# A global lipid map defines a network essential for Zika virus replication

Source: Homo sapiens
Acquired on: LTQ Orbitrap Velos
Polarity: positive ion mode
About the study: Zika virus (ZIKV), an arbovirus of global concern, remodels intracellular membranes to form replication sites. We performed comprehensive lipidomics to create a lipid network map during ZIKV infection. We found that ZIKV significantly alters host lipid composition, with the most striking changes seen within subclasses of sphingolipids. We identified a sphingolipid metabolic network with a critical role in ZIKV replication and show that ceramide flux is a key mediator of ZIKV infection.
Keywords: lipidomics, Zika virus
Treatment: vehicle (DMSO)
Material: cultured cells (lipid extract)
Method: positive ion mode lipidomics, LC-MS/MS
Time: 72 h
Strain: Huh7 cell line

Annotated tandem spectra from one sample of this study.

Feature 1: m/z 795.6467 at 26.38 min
{795.648, 100} [C49H88NaO6+ (precursor)]; {541.424, 19}; {519.442, 18} [C33H59O4+]; {569.455, 11}; {547.473, 10} [C35H63O4+]; {493.426, 5} [C31H57O4+]; {515.408, 4}; {567.439, 3} [C35H60NaO4+]; {595.470, 3} [C37H64NaO4+]; {545.458, 3} [C35H61O4+]; {121.101, 3} [C9H13+]; {135.117, 3} [C10H15+]; {237.222, 2} [C16H29O+]; {573.488, 2}; {95.085, 2} [C7H11+]; {491.409, 2}; {513.392, 2}; {521.457, 2}; {109.101, 2} [C8H13+]; {311.259, 2} [C19H35O3+]; {209.191, 2} [C14H25O+]; {123.117, 1} [C9H15+]; {543.438, 1} [C33H60NaO4+]; {219.211, 1} [C16H27+]; {283.227, 1} [C17H31O3+]; {575.504, 1}; {149.133, 1} [C11H17+]; {97.101, 1} [C7H13+]
ID: C49H88NaO6+; most likely C49H88O6 as [M+Na]+. No structure assigned. Class: Glycerolipids.

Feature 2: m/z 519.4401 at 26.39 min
{519.441, 100} [C33H59O4+ (precursor)]; {121.101, 98} [C9H13+]; {135.117, 78} [C10H15+]; {95.085, 67} [C7H11+]; {109.101, 66} [C8H13+]; {97.101, 41} [C7H13+]; {149.133, 30} [C11H17+]; {123.117, 29} [C9H15+]; {107.086, 25} [C8H11+]; {93.070, 24} [C7H9+]; {191.180, 24} [C14H23+]; {209.190, 21} [C14H25O+]; {111.117, 20} [C8H15+]; {237.222, 19} [C16H29O+]; {111.080, 18} [C7H11O+]; {219.211, 17} [C16H27+]; {137.133, 15} [C10H17+]; {283.227, 13} [C17H31O3+]; {163.148, 9} [C12H19+]; {139.112, 9} [C9H15O+]; {311.259, 8} [C19H35O3+]; {125.096, 8} [C8H13O+]; {97.065, 7} [C6H9O+]; {153.128, 6} [C10H17O+]; {99.080, 5} [C6H11O+]
ID: The ion is C33H59O4+. Class: Glycerolipids. May be an in-source fragment of 1.

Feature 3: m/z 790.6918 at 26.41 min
{519.442, 100} [C33H59O4+]; {547.473, 55} [C35H63O4+]; {493.426, 25} [C31H57O4+]; {121.101, 22} [C9H13+]; {311.259, 21} [C19H35O3+]; {135.117, 20} [C10H15+]; {95.085, 18} [C7H11+]; {521.457, 17} [C33H61O4+]; {237.222, 17} [C16H29O+]; {109.101, 16} [C8H13+]; {545.457, 14} [C35H61O4+]; {283.227, 13} [C17H31O3+]; {573.489, 11} [C37H65O4+]; {219.211, 11} [C16H27+]; {209.190, 10} [C14H25O+]; {123.117, 9} [C9H15+]; {491.410, 8} [C31H55O4+]; {149.133, 8} [C11H17+]; {191.180, 8} [C14H23+]; {97.101, 7} [C7H13+]; {137.133, 7} [C10H17+]; {111.080, 7} [C7H11O+]; {575.503, 5} [C37H67O4+]; {111.117, 4} [C8H15+]; {93.070, 4} [C7H9+]
ID: triacylglycerol; TG 46:3; C49H88O6; [M+NH4]+. Only the total of carbons and double bonds is known.

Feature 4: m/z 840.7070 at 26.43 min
{121.101, 100} [C9H13+]; {311.259, 89} [C19H35O3+]; {95.085, 84} [C7H11+]; {545.458, 81} [C35H61O4+]; {135.117, 79} [C10H15+]; {571.473, 69} [C37H63O4+]; {109.101, 59} [C8H13+]; {93.070, 53} [C7H9+]; {775.545, 50}; {569.458, 47} [C37H61O4+]; {107.086, 44} [C8H11+]; {519.442, 38} [C33H59O4+]; {573.489, 38} [C37H65O4+]; {517.426, 37} [C33H57O4+]; {133.101, 37} [C10H13+]; {119.086, 35} [C9H11+]; {283.227, 35} [C17H31O3+]; {149.133, 33} [C11H17+]; {123.117, 33} [C9H15+]; {493.427, 32} [C31H57O4+]; {237.222, 30} [C16H29O+]; {309.243, 29} [C19H33O3+]; {177.164, 29} [C13H21+]; {131.086, 29} [C10H11+]; {219.211, 28} [C16H27+]; {91.054, 26} [C7H7+]; {543.443, 25} [C35H59O4+]; {105.070, 24} [C8H9+]; {147.117, 24} [C11H15+]; {161.133, 23} [C12H17+]; {243.211, 23} [C18H27+]; {159.117, 22} [C12H15+]; {163.148, 22} [C12H19+]; {597.488, 22} [C39H65O4+]; {97.101, 22} [C7H13+]; {137.133, 20} [C10H17+]
ID: [M+NH4]+ of TG 50:6, C53H90O6 (rule-based lipid annotation). Sum composition; the individual chains are not resolved.

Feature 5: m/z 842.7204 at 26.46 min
{545.457, 100} [C35H61O4+]; {573.489, 32} [C37H65O4+]; {599.505, 31} [C39H67O4+]; {95.085, 31} [C7H11+]; {571.473, 29} [C37H63O4+]; {135.117, 23} [C10H15+]; {121.101, 22} [C9H13+]; {109.101, 21} [C8H13+]; {149.133, 12} [C11H17+]; {123.117, 11} [C9H15+]; {311.259, 11} [C19H35O3+]; {547.473, 10} [C35H63O4+]; {237.222, 10} [C16H29O+]; {93.070, 10} [C7H9+]; {263.237, 10} [C18H31O+]; {337.274, 9} [C21H37O3+]; {137.133, 9} [C10H17+]; {209.190, 9} [C14H25O+]; {107.086, 9} [C8H11+]; {97.101, 8} [C7H13+]; {245.227, 8} [C18H29+]; {161.133, 7} [C12H17+]; {133.101, 7} [C10H13+]; {283.227, 7} [C17H31O3+]; {163.148, 6} [C12H19+]; {147.117, 6} [C11H15+]; {191.180, 5} [C14H23+]; {519.441, 5} [C33H59O4+]; {111.080, 5} [C7H11O+]; {219.211, 5} [C16H27+]; {111.117, 5} [C8H15+]; {175.148, 5} [C13H19+]; {119.086, 4} [C9H11+]
ID: triacylglycerol; TG 50:5; C53H92O6; [M+NH4]+. Sum composition; the individual chains are not resolved.

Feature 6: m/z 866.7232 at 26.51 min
{521.457, 100} [C33H61O4+]; {95.085, 31} [C7H11+]; {121.101, 25} [C9H13+]; {595.473, 23} [C39H63O4+]; {109.101, 22} [C8H13+]; {135.117, 21} [C10H15+]; {621.488, 16} [C41H65O4+]; {311.259, 15} [C19H35O3+]; {237.222, 14} [C16H29O+]; {93.070, 13} [C7H9+]; {123.117, 13} [C9H15+]; {131.086, 13} [C10H11+]; {133.101, 12} [C10H13+]; {107.086, 12} [C8H11+]; {119.086, 12} [C9H11+]; {91.054, 11} [C7H7+]; {97.101, 10} [C7H13+]; {519.440, 10} [C33H59O4+]; {149.133, 10} [C11H17+]; {137.133, 9} [C10H17+]; {145.101, 9} [C11H13+]; {105.070, 9} [C8H9+]; {211.206, 8} [C14H27O+]; {111.117, 8} [C8H15+]; {159.117, 8} [C12H15+]; {623.503, 7} [C41H67O4+]; {285.243, 7} [C17H33O3+]; {219.211, 7} [C16H27+]; {173.133, 7} [C13H17+]; {147.117, 7} [C11H15+]; {117.070, 7} [C9H9+]; {201.164, 6} [C15H21+]; {161.133, 6} [C12H17+]; {163.149, 6} [C12H19+]; {545.456, 6} [C35H61O4+]; {283.225, 6}
ID: Lipid: TG 52:7 (C55H92O6, [M+NH4]+). Sum composition; the individual chains are not resolved.

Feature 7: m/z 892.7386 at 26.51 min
{547.473, 100} [C35H63O4+]; {621.488, 37} [C41H65O4+]; {121.101, 35} [C9H13+]; {135.117, 29} [C10H15+]; {95.085, 28} [C7H11+]; {237.222, 26} [C16H29O+]; {109.101, 20} [C8H13+]; {311.259, 19} [C19H35O3+]; {341.353, 15}; {93.070, 15} [C7H9+]; {107.086, 14} [C8H11+]; {149.133, 14} [C11H17+]; {123.117, 13} [C9H15+]; {97.101, 13} [C7H13+]; {131.086, 12} [C10H11+]; {133.101, 11} [C10H13+]; {219.211, 11} [C16H27+]; {119.086, 11} [C9H11+]; {606.603, 10}; {145.101, 9} [C11H13+]; {159.117, 9} [C12H15+]; {91.054, 9} [C7H7+]; {105.070, 9} [C8H9+]; {117.070, 8} [C9H9+]; {137.133, 8} [C10H17+]; {171.117, 8} [C13H15+]; {201.164, 7} [C15H21+]; {111.117, 7} [C8H15+]; {157.102, 7} [C12H13+]; {649.520, 7} [C43H69O4+]; {147.117, 7} [C11H15+]; {342.356, 7}; {163.148, 7} [C12H19+]; {173.133, 7} [C13H17+]; {519.441, 6} [C33H59O4+]; {545.457, 6} [C35H61O4+]
ID: Lipid: TG 54:8 (C57H94O6, [M+NH4]+). Sum composition; the individual chains are not resolved.

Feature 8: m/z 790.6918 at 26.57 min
{519.442, 100} [C33H59O4+]; {547.473, 75} [C35H63O4+]; {521.457, 42} [C33H61O4+]; {121.101, 29} [C9H13+]; {311.259, 26} [C19H35O3+]; {135.117, 24} [C10H15+]; {95.085, 22} [C7H11+]; {237.222, 21} [C16H29O+]; {493.426, 20} [C31H57O4+]; {545.458, 20} [C35H61O4+]; {109.101, 19} [C8H13+]; {219.211, 17} [C16H27+]; {283.227, 12} [C17H31O3+]; {123.117, 12} [C9H15+]; {149.133, 10} [C11H17+]; {191.180, 10} [C14H23+]; {97.101, 10} [C7H13+]; {285.243, 10} [C17H33O3+]; {491.411, 9} [C31H55O4+]; {549.488, 9} [C35H65O4+]; {137.133, 8} [C10H17+]; {111.080, 8} [C7H11O+]; {107.086, 8} [C8H11+]; {517.426, 7} [C33H57O4+]; {575.504, 7} [C37H67O4+]; {93.070, 6} [C7H9+]; {163.148, 6} [C12H19+]; {209.191, 5} [C14H25O+]; {211.206, 5} [C14H27O+]; {111.117, 5} [C8H15+]; {573.488, 4} [C37H65O4+]; {313.274, 4} [C19H37O3+]
ID: triacylglycerol; TG 46:3; C49H88O6; [M+NH4]+.
